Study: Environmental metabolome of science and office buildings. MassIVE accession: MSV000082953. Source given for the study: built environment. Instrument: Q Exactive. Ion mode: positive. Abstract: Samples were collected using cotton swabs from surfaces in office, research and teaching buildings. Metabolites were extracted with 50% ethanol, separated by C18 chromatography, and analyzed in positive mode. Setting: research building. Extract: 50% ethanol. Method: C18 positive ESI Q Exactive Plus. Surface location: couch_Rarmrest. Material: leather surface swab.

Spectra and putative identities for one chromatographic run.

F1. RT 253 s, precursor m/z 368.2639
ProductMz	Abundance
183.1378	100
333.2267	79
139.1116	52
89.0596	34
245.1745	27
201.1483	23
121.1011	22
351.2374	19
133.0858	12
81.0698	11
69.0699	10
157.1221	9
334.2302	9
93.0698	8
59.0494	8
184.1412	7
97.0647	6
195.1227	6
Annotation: Likely formula C17H34O7 ([M+NH4]+, ion C17H38NO7+). (p = 0.99).
Annotated peaks: 59.0494 C3H7O+ | 69.0699 C5H9+ | 81.0698 C6H9+ | 89.0596 C4H9O2+ | 93.0698 C7H9+ | 97.0647 C6H9O+ | 121.1011 C9H13+ | 133.0858 C6H13O3+ | 139.1116 C9H15O+ | 157.1221 C9H17O2+ | 183.1378 C11H19O2+ | 195.1227 C8H19O5+ | 201.1483 C11H21O3+ | 333.2267 C17H33O6+ | 351.2374 C17H35O7+

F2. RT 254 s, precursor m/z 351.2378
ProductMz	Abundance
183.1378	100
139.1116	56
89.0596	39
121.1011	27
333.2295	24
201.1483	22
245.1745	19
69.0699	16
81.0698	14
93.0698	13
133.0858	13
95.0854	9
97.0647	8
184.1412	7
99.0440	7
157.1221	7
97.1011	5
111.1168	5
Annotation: Composition C17H35O7+; not identified further. Possibly formed in the source. (p = 1.00) Co-elutes with F1, which gives this ion as a fragment: possibly formed in the source.
Annotated peaks: 69.0699 C5H9+ | 81.0698 C6H9+ | 89.0596 C4H9O2+ | 93.0698 C7H9+ | 95.0854 C7H11+ | 97.0647 C6H9O+ | 97.1011 C7H13+ | 99.0440 C5H7O2+ | 111.1168 C8H15+ | 121.1011 C9H13+ | 133.0858 C6H13O3+ | 139.1116 C9H15O+ | 157.1221 C9H17O2+ | 183.1378 C11H19O2+ | 201.1483 C11H21O3+ | 245.1745 C13H25O4+

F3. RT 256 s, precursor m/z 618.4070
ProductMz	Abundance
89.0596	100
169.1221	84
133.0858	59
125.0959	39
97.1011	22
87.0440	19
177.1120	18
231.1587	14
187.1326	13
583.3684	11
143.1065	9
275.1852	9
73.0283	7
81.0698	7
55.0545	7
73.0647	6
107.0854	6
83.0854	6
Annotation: Likely formula C28H56O13 ([M+NH4]+, ion C28H60NO13+). (p = 0.98).
Annotated peaks: 55.0545 C4H7+ | 73.0283 C3H5O2+ | 73.0647 C4H9O+ | 81.0698 C6H9+ | 83.0854 C6H11+ | 87.0440 C4H7O2+ | 89.0596 C4H9O2+ | 97.1011 C7H13+ | 107.0854 C8H11+ | 125.0959 C8H13O+ | 133.0858 C6H13O3+ | 143.1065 C8H15O2+ | 169.1221 C10H17O2+ | 177.1120 C8H17O4+ | 187.1326 C10H19O3+ | 231.1587 C12H23O4+ | 275.1852 C14H27O5+ | 583.3684 C28H55O12+

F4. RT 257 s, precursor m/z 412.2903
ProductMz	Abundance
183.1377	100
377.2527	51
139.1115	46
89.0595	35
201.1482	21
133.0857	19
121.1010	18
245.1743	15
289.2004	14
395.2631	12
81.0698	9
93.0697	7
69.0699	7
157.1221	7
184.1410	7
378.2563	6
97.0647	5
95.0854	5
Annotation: Likely formula C19H38O8 ([M+NH4]+, ion C19H42NO8+). (p = 0.99).
Annotated peaks: 69.0699 C5H9+ | 81.0698 C6H9+ | 89.0595 C4H9O2+ | 93.0697 C7H9+ | 95.0854 C7H11+ | 97.0647 C6H9O+ | 121.1010 C9H13+ | 133.0857 C6H13O3+ | 139.1115 C9H15O+ | 157.1221 C9H17O2+ | 183.1377 C11H19O2+ | 201.1482 C11H21O3+ | 377.2527 C19H37O7+ | 395.2631 C19H39O8+

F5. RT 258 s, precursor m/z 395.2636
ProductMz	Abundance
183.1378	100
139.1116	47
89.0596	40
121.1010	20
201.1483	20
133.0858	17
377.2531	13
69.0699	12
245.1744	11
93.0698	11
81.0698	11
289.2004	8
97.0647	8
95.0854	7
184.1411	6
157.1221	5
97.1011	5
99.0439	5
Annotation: Composition C19H39O8+; not identified further. Likely class: Fatty Acyls. (p = 1.00).
Annotated peaks: 69.0699 C5H9+ | 81.0698 C6H9+ | 89.0596 C4H9O2+ | 93.0698 C7H9+ | 95.0854 C7H11+ | 97.0647 C6H9O+ | 97.1011 C7H13+ | 99.0439 C5H7O2+ | 121.1010 C9H13+ | 133.0858 C6H13O3+ | 139.1116 C9H15O+ | 157.1221 C9H17O2+ | 183.1378 C11H19O2+ | 201.1483 C11H21O3+ | 245.1744 C13H25O4+ | 289.2004 C15H29O5+ | 377.2531 C19H37O7+

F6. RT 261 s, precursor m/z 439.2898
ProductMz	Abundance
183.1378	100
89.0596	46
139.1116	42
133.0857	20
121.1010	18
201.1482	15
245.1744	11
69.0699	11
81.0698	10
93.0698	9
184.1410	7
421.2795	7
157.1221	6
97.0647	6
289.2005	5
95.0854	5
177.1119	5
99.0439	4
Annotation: Composition C21H43O9+; not identified further. Likely class: Fatty Acyls. (p = 1.00).
Annotated peaks: 69.0699 C5H9+ | 81.0698 C6H9+ | 89.0596 C4H9O2+ | 93.0698 C7H9+ | 95.0854 C7H11+ | 97.0647 C6H9O+ | 99.0439 C5H7O2+ | 121.1010 C9H13+ | 133.0857 C6H13O3+ | 139.1116 C9H15O+ | 157.1221 C9H17O2+ | 177.1119 C8H17O4+ | 183.1378 C11H19O2+ | 201.1482 C11H21O3+ | 245.1744 C13H25O4+ | 289.2005 C15H29O5+ | 421.2795 C21H41O8+

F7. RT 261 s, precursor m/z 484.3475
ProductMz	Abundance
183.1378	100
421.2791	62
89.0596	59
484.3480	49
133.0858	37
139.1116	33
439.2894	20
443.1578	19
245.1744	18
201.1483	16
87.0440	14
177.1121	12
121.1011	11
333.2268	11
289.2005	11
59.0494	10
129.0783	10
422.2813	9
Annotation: Likely formula C23H46O9 ([M+NH4]+, ion C23H50NO9+). Likely class: Fatty Acyls. (p = 0.93).
Annotated peaks: 59.0494 C3H7O+ | 87.0440 C4H7O2+ | 89.0596 C4H9O2+ | 121.1011 C9H13+ | 133.0858 C6H13O3+ | 139.1116 C9H15O+ | 177.1121 C8H17O4+ | 183.1378 C11H19O2+ | 201.1483 C11H21O3+ | 245.1744 C13H25O4+ | 421.2791 C21H41O8+ | 439.2894 C21H43O9+ | 484.3480 precursor

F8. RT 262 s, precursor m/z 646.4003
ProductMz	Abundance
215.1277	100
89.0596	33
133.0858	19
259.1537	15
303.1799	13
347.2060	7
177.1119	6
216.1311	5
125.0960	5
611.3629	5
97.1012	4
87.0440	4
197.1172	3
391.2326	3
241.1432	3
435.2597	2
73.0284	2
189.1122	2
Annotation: Likely formula C29H56O14 ([M+NH4]+, ion C29H60NO14+). (p = 0.99).
Candidates for C29H56O14 [M+NH4]+, with the chance of each: O=C(O)CCCCCCCC(=O)OCCOCCOCCOCCOCCOCCOCCOCCOCCOCCO (in silico) 0.16 | other 0.84
Annotated peaks: 87.0440 C4H7O2+ | 89.0596 C4H9O2+ | 97.1012 C7H13+ | 125.0960 C8H13O+ | 133.0858 C6H13O3+ | 177.1119 C8H17O4+ | 215.1277 C11H19O4+ | 259.1537 C13H23O5+ | 303.1799 C15H27O6+ | 347.2060 C17H31O7+ | 611.3629 C29H55O13+

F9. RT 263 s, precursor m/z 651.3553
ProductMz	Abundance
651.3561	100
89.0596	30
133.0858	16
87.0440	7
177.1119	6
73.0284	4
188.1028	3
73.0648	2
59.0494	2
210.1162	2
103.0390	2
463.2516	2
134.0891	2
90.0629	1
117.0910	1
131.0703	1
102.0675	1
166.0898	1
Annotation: Likely formula C29H56O14 ([M+Na]+, ion C29H56NaO14+). This ion alone may not settle the call. (p = 0.92).
Annotated peaks: 59.0494 C3H7O+ | 73.0284 C3H5O2+ | 73.0648 C4H9O+ | 87.0440 C4H7O2+ | 89.0596 C4H9O2+ | 103.0390 C4H7O3+ | 117.0910 C6H13O2+ | 131.0703 C6H11O3+ | 133.0858 C6H13O3+ | 177.1119 C8H17O4+ | 651.3561 precursor

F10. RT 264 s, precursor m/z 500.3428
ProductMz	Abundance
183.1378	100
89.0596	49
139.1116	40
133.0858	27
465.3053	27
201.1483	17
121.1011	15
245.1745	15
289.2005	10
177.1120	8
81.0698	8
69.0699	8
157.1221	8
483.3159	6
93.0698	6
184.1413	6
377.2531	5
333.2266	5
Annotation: Likely formula C23H46O10 ([M+NH4]+, ion C23H50NO10+). (p = 0.99).
Annotated peaks: 69.0699 C5H9+ | 81.0698 C6H9+ | 89.0596 C4H9O2+ | 93.0698 C7H9+ | 121.1011 C9H13+ | 133.0858 C6H13O3+ | 139.1116 C9H15O+ | 157.1221 C9H17O2+ | 177.1120 C8H17O4+ | 183.1378 C11H19O2+ | 201.1483 C11H21O3+ | 245.1745 C13H25O4+ | 465.3053 C23H45O9+ | 483.3159 C23H47O10+

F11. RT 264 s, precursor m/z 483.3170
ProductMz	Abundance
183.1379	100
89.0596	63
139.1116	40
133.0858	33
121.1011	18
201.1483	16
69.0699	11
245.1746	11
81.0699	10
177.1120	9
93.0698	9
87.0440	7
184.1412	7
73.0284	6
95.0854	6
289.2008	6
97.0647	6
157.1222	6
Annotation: Likely formula C23H46O10 ([M+H]+, ion C23H47O10+). (p = 0.97).
Annotated peaks: 69.0699 C5H9+ | 73.0284 C3H5O2+ | 81.0699 C6H9+ | 87.0440 C4H7O2+ | 89.0596 C4H9O2+ | 93.0698 C7H9+ | 95.0854 C7H11+ | 97.0647 C6H9O+ | 121.1011 C9H13+ | 133.0858 C6H13O3+ | 139.1116 C9H15O+ | 157.1222 C9H17O2+ | 177.1120 C8H17O4+ | 183.1379 C11H19O2+ | 201.1483 C11H21O3+ | 245.1746 C13H25O4+ | 289.2008 C15H29O5+

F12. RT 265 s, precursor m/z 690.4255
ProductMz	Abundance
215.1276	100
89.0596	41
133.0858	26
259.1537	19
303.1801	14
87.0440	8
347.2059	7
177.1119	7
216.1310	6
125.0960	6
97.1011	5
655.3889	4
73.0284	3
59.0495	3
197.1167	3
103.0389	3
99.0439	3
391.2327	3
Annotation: Likely formula C31H60O15 ([M+NH4]+, ion C31H64NO15+). (p = 0.96).
Candidates for C31H60O15 [M+NH4]+, with the chance of each: O=C(O)CCCCCCCC(=O)OCCOCCOCCOCCOCCOCCOCCOCCOCCOCCOCCO (in silico) 0.20 | other 0.80
Annotated peaks: 87.0440 C4H7O2+ | 89.0596 C4H9O2+ | 97.1011 C7H13+ | 125.0960 C8H13O+ | 133.0858 C6H13O3+ | 177.1119 C8H17O4+ | 215.1276 C11H19O4+ | 259.1537 C13H23O5+ | 303.1801 C15H27O6+ | 347.2059 C17H31O7+ | 655.3889 C31H59O14+

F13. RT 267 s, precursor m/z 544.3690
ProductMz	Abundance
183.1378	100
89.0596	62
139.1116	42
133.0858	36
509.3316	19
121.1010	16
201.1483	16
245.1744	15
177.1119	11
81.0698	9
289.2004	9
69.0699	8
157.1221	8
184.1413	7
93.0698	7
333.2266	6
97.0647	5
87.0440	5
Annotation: Likely formula C25H50O11 ([M+NH4]+, ion C25H54NO11+). (p = 0.99).
Annotated peaks: 69.0699 C5H9+ | 81.0698 C6H9+ | 87.0440 C4H7O2+ | 89.0596 C4H9O2+ | 93.0698 C7H9+ | 97.0647 C6H9O+ | 121.1010 C9H13+ | 133.0858 C6H13O3+ | 139.1116 C9H15O+ | 157.1221 C9H17O2+ | 177.1119 C8H17O4+ | 183.1378 C11H19O2+ | 201.1483 C11H21O3+ | 245.1744 C13H25O4+ | 289.2004 C15H29O5+ | 509.3316 C25H49O10+

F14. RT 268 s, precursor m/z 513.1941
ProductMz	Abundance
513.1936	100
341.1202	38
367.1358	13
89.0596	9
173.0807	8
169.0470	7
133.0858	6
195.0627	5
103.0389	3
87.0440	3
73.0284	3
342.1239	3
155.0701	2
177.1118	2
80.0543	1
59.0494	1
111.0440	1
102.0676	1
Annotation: Likely formula C22H34O12 ([M+Na]+, ion C22H34NaO12+). Likely class: Carboxylic acids and derivatives. (p = 0.92).
Candidates for C22H34O12 [M+Na]+, with the chance of each: O=C(O)CCCCC(=O)OCCOC(=O)CCCCC(=O)OCCOC(=O)CCCCC(=O)O (in silico) 0.13 | other 0.87
Annotated peaks: 73.0284 C3H5O2+ | 87.0440 C4H7O2+ | 89.0596 C4H9O2+ | 103.0389 C4H7O3+ | 133.0858 C6H13O3+ | 155.0701 C8H11O3+ | 169.0470 C6H10NaO4+ | 173.0807 C8H13O4+ | 177.1118 C8H17O4+ | 195.0627 C8H12NaO4+ | 341.1202 C14H22NaO8+ | 367.1358 C16H24NaO8+ | 513.1936 precursor

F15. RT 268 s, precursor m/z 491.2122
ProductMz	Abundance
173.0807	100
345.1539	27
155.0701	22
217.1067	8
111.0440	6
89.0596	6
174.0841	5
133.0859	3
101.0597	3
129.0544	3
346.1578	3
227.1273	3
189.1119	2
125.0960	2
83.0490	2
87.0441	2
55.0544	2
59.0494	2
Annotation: Tentative composition C22H35O12+. Likely class: Carboxylic acids and derivatives. (p = 0.84).
Annotated peaks: 89.0596 C4H9O2+ | 111.0440 C6H7O2+ | 155.0701 C8H11O3+ | 173.0807 C8H13O4+ | 217.1067 C10H17O5+ | 345.1539 C16H25O8+

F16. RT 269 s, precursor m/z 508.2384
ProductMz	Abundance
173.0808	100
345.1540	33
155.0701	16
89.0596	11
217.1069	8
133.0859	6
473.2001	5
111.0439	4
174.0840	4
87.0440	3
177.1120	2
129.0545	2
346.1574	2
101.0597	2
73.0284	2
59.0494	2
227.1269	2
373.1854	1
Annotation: Likely formula C22H34O12 ([M+NH4]+, ion C22H38NO12+). Likely class: Carboxylic acids and derivatives. (p = 0.88).
Candidates for C22H34O12 [M+NH4]+, with the chance of each: O=C(O)CCCCC(=O)OCCOC(=O)CCCCC(=O)OCCOC(=O)CCCCC(=O)O (in silico) 0.19 | bis[2-[2-(4-oxobutanoyloxy)ethoxy]ethyl] hexanedioate, O=CCCC(=O)OCCOCCOC(=O)CCCCC(=O)OCCOCCOC(=O)CCC=O 0.03 | other 0.78
Annotated peaks: 89.0596 C4H9O2+ | 111.0439 C6H7O2+ | 133.0859 C6H13O3+ | 155.0701 C8H11O3+ | 173.0808 C8H13O4+ | 217.1069 C10H17O5+ | 345.1540 C16H25O8+ | 473.2001 C22H33O11+

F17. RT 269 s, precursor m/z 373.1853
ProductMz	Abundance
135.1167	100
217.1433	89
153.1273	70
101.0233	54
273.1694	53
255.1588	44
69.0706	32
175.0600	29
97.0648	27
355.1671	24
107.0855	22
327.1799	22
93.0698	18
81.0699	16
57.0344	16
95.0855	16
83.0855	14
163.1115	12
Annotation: Composition C18H29O8+; not identified further. (p = 0.99).
Annotated peaks: 57.0344 C3H5O+ | 69.0706 C5H9+ | 81.0699 C6H9+ | 83.0855 C6H11+ | 93.0698 C7H9+ | 95.0855 C7H11+ | 97.0648 C6H9O+ | 101.0233 C4H5O3+ | 107.0855 C8H11+ | 135.1167 C10H15+ | 153.1273 C10H17O+ | 163.1115 C11H15O+ | 175.0600 C7H11O5+ | 217.1433 C11H21O4+ | 255.1588 C14H23O4+ | 273.1694 C14H25O5+ | 327.1799 C17H27O6+

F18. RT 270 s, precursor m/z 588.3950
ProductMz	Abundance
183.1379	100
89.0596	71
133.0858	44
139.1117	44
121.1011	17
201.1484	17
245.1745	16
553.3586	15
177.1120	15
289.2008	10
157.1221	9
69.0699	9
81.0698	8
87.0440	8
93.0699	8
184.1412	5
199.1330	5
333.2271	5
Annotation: Likely formula C27H54O12 ([M+NH4]+, ion C27H58NO12+). (p = 0.99).
Annotated peaks: 69.0699 C5H9+ | 81.0698 C6H9+ | 87.0440 C4H7O2+ | 89.0596 C4H9O2+ | 93.0699 C7H9+ | 121.1011 C9H13+ | 133.0858 C6H13O3+ | 139.1117 C9H15O+ | 157.1221 C9H17O2+ | 177.1120 C8H17O4+ | 183.1379 C11H19O2+ | 199.1330 C11H19O3+ | 201.1484 C11H21O3+ | 245.1745 C13H25O4+ | 289.2008 C15H29O5+ | 553.3586 C27H53O11+

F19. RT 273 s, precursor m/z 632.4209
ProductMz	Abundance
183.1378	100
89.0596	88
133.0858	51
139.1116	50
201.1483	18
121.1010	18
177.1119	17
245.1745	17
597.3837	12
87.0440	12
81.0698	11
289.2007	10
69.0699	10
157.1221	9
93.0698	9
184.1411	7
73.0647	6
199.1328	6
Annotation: Likely formula C29H58O13 ([M+NH4]+, ion C29H62NO13+). (p = 0.97).
Annotated peaks: 69.0699 C5H9+ | 73.0647 C4H9O+ | 81.0698 C6H9+ | 87.0440 C4H7O2+ | 89.0596 C4H9O2+ | 93.0698 C7H9+ | 121.1010 C9H13+ | 133.0858 C6H13O3+ | 139.1116 C9H15O+ | 157.1221 C9H17O2+ | 177.1119 C8H17O4+ | 183.1378 C11H19O2+ | 199.1328 C11H19O3+ | 201.1483 C11H21O3+ | 245.1745 C13H25O4+ | 289.2007 C15H29O5+ | 597.3837 C29H57O12+

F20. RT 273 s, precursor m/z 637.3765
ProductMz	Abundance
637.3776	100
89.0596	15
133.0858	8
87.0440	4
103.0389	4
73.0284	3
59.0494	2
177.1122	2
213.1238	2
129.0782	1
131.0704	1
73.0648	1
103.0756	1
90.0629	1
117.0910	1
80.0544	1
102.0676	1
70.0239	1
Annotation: Likely formula C29H58O13 ([M+Na]+, ion C29H58NaO13+). This ion alone may not settle the call. (p = 0.91).
Annotated peaks: 59.0494 C3H7O+ | 73.0284 C3H5O2+ | 73.0648 C4H9O+ | 87.0440 C4H7O2+ | 89.0596 C4H9O2+ | 103.0389 C4H7O3+ | 103.0756 C5H11O2+ | 117.0910 C6H13O2+ | 131.0704 C6H11O3+ | 133.0858 C6H13O3+ | 177.1122 C8H17O4+ | 637.3776 precursor

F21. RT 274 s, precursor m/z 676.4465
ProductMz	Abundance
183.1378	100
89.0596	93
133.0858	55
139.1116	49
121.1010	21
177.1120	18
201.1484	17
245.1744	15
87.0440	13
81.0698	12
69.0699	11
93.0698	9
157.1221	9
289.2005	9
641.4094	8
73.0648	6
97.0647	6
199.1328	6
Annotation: Likely formula C31H62O14 ([M+NH4]+, ion C31H66NO14+). (p = 0.94).
Annotated peaks: 69.0699 C5H9+ | 73.0648 C4H9O+ | 81.0698 C6H9+ | 87.0440 C4H7O2+ | 89.0596 C4H9O2+ | 93.0698 C7H9+ | 97.0647 C6H9O+ | 121.1010 C9H13+ | 133.0858 C6H13O3+ | 139.1116 C9H15O+ | 157.1221 C9H17O2+ | 177.1120 C8H17O4+ | 183.1378 C11H19O2+ | 199.1328 C11H19O3+ | 201.1484 C11H21O3+ | 245.1744 C13H25O4+ | 289.2005 C15H29O5+ | 641.4094 C31H61O13+

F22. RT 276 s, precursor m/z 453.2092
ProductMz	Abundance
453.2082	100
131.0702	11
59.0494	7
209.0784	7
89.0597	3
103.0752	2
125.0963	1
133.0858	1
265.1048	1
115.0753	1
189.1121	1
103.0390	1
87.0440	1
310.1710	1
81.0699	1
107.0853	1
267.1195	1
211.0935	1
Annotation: Likely formula C21H34O9 ([M+Na]+, ion C21H34NaO9+). (p = 0.91).
Annotated peaks: 59.0494 C3H7O+ | 81.0699 C6H9+ | 87.0440 C4H7O2+ | 89.0597 C4H9O2+ | 103.0390 C4H7O3+ | 103.0752 C5H11O2+ | 107.0853 C8H11+ | 115.0753 C6H11O2+ | 125.0963 C8H13O+ | 131.0702 C6H11O3+ | 133.0858 C6H13O3+ | 189.1121 C9H17O4+ | 209.0784 C9H14NaO4+ | 211.0935 C9H16NaO4+ | 265.1048 C12H18NaO5+ | 267.1195 C12H20NaO5+ | 453.2082 precursor

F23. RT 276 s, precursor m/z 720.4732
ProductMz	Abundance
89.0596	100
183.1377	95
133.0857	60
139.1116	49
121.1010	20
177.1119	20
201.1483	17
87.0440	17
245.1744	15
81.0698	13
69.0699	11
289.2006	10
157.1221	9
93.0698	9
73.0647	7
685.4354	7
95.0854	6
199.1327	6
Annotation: Likely formula C33H66O15 ([M+NH4]+, ion C33H70NO15+). (p = 0.94).
Annotated peaks: 69.0699 C5H9+ | 73.0647 C4H9O+ | 81.0698 C6H9+ | 87.0440 C4H7O2+ | 89.0596 C4H9O2+ | 93.0698 C7H9+ | 95.0854 C7H11+ | 121.1010 C9H13+ | 133.0857 C6H13O3+ | 139.1116 C9H15O+ | 157.1221 C9H17O2+ | 177.1119 C8H17O4+ | 183.1377 C11H19O2+ | 199.1327 C11H19O3+ | 201.1483 C11H21O3+ | 245.1744 C13H25O4+ | 289.2006 C15H29O5+ | 685.4354 C33H65O14+

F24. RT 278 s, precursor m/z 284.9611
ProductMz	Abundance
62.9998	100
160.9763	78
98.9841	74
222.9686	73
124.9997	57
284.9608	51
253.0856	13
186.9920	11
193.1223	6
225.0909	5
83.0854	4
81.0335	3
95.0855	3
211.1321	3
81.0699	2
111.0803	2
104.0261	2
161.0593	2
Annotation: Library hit: Tris(2-chloroethyl) phosphate; C6H12Cl3O4P; [M+H]+; O=P(OCCCl)(OCCCl)OCCCl. Class: Organic phosphoric acids and derivatives.

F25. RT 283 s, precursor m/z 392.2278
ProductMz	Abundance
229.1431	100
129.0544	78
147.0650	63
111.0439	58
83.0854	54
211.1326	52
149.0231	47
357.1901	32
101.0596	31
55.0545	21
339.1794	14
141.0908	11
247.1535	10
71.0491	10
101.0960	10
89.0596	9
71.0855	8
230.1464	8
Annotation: Likely formula C18H30O8 ([M+NH4]+, ion C18H34NO8+). (p = 0.99).
Candidates for C18H30O8 [M+NH4]+, with the chance of each: 6-[6-(5-carboxypentanoyloxy)hexoxy]-6-oxohexanoic acid, O=C(O)CCCCC(=O)OCCCCCCOC(=O)CCCCC(=O)O 0.16 | 6-[4-(5-carboxypentanoyloxy)hexoxy]-6-oxohexanoic acid, CCC(CCCOC(=O)CCCCC(=O)O)OC(=O)CCCCC(=O)O 0.04 | CC(CCCOC(=O)CCCCC(=O)O)COC(=O)CCCCC(=O)O 0.04 | 6-[5-(5-carboxypentanoyloxy)hexoxy]-6-oxohexanoic acid, CC(CCCCOC(=O)CCCCC(=O)O)OC(=O)CCCCC(=O)O 0.04 | CC(CCOC(=O)CCCCC(=O)O)CCOC(=O)CCCCC(=O)O 0.03 | other 0.69
Annotated peaks: 55.0545 C4H7+ | 71.0491 C4H7O+ | 71.0855 C5H11+ | 83.0854 C6H11+ | 89.0596 C4H9O2+ | 101.0596 C5H9O2+ | 101.0960 C6H13O+ | 111.0439 C6H7O2+ | 129.0544 C6H9O3+ | 141.0908 C8H13O2+ | 147.0650 C6H11O4+ | 149.0231 C8H5O3+ | 211.1326 C12H19O3+ | 229.1431 C12H21O4+ | 247.1535 C12H23O5+ | 339.1794 C18H27O6+ | 357.1901 C18H29O7+

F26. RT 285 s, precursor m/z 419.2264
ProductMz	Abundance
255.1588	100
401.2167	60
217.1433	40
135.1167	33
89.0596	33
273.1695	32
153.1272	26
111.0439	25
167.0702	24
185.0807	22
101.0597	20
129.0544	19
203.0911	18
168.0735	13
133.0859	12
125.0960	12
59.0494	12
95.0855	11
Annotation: Tentative composition C20H35O9+. (p = 0.51).
Annotated peaks: 59.0494 C3H7O+ | 89.0596 C4H9O2+ | 95.0855 C7H11+ | 101.0597 C5H9O2+ | 111.0439 C6H7O2+ | 125.0960 C8H13O+ | 129.0544 C6H9O3+ | 133.0859 C6H13O3+ | 135.1167 C10H15+ | 153.1272 C10H17O+ | 167.0702 C9H11O3+ | 185.0807 C9H13O4+ | 203.0911 C9H15O5+ | 217.1433 C11H21O4+ | 255.1588 C14H23O4+ | 273.1695 C14H25O5+ | 401.2167 C20H33O8+

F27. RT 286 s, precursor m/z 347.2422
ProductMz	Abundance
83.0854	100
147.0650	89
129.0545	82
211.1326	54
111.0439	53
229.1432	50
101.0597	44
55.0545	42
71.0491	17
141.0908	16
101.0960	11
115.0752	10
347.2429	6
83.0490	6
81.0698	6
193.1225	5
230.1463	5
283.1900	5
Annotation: Likely formula C18H34O6 ([M+H]+, ion C18H35O6+). Likely class: Fatty Acyls. (p = 0.98).
Candidates for C18H34O6 [M+H]+, with the chance of each: bis(3-hydroxyhexyl) hexanedioate, CCCC(O)CCOC(=O)CCCCC(=O)OCCC(O)CCC 0.29 | bis(4-hydroxyhexyl) hexanedioate, CCC(O)CCCOC(=O)CCCCC(=O)OCCCC(O)CC 0.14 | bis(6-hydroxyhexyl) hexanedioate, O=C(CCCCC(=O)OCCCCCCO)OCCCCCCO 0.05 | bis(5-hydroxyhexyl) hexanedioate, CC(O)CCCCOC(=O)CCCCC(=O)OCCCCC(C)O 0.04 | bis(5-hydroxy-3-methylpentyl) hexanedioate, CC(CCO)CCOC(=O)CCCCC(=O)OCCC(C)CCO 0.03 | other 0.45
Annotated peaks: 55.0545 C4H7+ | 71.0491 C4H7O+ | 81.0698 C6H9+ | 83.0490 C5H7O+ | 83.0854 C6H11+ | 101.0597 C5H9O2+ | 101.0960 C6H13O+ | 111.0439 C6H7O2+ | 115.0752 C6H11O2+ | 129.0545 C6H9O3+ | 141.0908 C8H13O2+ | 147.0650 C6H11O4+ | 229.1432 C12H21O4+ | 283.1900 C16H27O4+ | 347.2429 precursor

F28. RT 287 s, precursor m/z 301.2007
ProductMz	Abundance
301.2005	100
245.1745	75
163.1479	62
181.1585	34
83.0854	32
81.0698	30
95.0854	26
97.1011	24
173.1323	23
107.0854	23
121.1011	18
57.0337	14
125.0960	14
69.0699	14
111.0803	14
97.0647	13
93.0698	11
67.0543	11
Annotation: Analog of Brassylic acid (O=C(O)CCCCCCCCCCCC(=O)O); mass difference +56.0262, +C3H4O. That gives C16H28O5 ([M+H]+). Treat the relationship as a lead only.
Annotated peaks: 67.0543 C5H7+ | 69.0699 C5H9+ | 81.0698 C6H9+ | 83.0854 C6H11+ | 93.0698 C7H9+ | 95.0854 C7H11+ | 97.0647 C6H9O+ | 97.1011 C7H13+ | 107.0854 C8H11+ | 111.0803 C7H11O+ | 121.1011 C9H13+ | 125.0960 C8H13O+ | 163.1479 C12H19+ | 173.1323 C13H17+ | 181.1585 C12H21O+ | 245.1745 C13H25O4+ | 301.2005 precursor

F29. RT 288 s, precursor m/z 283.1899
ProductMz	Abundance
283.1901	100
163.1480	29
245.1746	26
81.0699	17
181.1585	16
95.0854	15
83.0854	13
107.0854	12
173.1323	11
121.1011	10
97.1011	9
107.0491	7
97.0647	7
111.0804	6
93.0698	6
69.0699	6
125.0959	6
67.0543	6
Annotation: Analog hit: FA 13:1;O2 | [M+H-H2O]+ | delta +56.0262 | +C3H4O. Ion formula C16H27O4+. Treat the relationship as a lead only.
Annotated peaks: 67.0543 C5H7+ | 69.0699 C5H9+ | 81.0699 C6H9+ | 83.0854 C6H11+ | 93.0698 C7H9+ | 95.0854 C7H11+ | 97.0647 C6H9O+ | 97.1011 C7H13+ | 107.0854 C8H11+ | 111.0804 C7H11O+ | 121.1011 C9H13+ | 125.0959 C8H13O+ | 163.1480 C12H19+ | 181.1585 C12H21O+ | 283.1901 precursor
